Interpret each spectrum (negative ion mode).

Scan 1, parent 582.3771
(283.2644, 100) C18H35O2-
(203.0872, 65)
(202.0788, 65)
(508.3402, 60) C25H51NO7P- loss of C3H6O2
(201.0714, 26)
(59.0139, 22) C2H3O2-
(78.9592, 17) O3P-
(224.0694, 8) C7H15NO5P-
(168.0432, 4) C4H11NO4P-
(61.9885, 3)
(152.9959, 3)
What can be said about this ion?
Composition C28H57NO9P-; not identified further. Retention time: 0.6 min. CE 40.

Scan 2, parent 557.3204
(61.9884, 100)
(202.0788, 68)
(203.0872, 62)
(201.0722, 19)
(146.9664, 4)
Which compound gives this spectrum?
Precursor ion composition C23H46FN4O10-; no structure assigned. Retention time: 0.6 min. CE 40.

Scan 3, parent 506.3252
(203.0872, 100)
(202.0788, 96)
(201.0714, 37)
(281.2502, 32)
(78.9592, 6) O3P-
(506.3247, 5) precursor
(202.9771, 5)
(329.2613, 3)
Annotation?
Tentative composition C25H49NO7P-. This ion alone may not settle the call. Retention time: 0.6 min. CE 40.

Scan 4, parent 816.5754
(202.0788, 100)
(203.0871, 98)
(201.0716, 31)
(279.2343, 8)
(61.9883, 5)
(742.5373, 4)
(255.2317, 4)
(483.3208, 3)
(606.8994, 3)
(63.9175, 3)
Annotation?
[M+CH3COO]- of PC 34:2, C42H80NO8P. Retention time: 0.6 min. CE 40.

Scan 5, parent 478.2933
(203.0872, 100)
(202.0788, 96)
(281.2485, 59) C18H33O2-
(201.0716, 33)
(253.2164, 14)
(478.2945, 13) precursor
(78.9592, 11) O3P-
(196.0388, 6) C5H11NO5P-
(61.9884, 6)
(281.2856, 5) C19H37O-
Which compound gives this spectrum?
lysophosphatidylethanolamine; LPE 18:1; C23H46NO7P; [M-H]-. The chain is known only by its carbons and double bonds. Retention time: 0.7 min. CE 40.

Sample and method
MS platform: Thermo Orbitrap Exploris 120
Sample metadata: run type: pooled QC; method: QC scan range m/z 390-1050; material: Colon; chromatography: HILIC; Atlantis Premier BEH Z-HILIC Column (2.1 × 100 mm, 1.7 μm)
Dataset: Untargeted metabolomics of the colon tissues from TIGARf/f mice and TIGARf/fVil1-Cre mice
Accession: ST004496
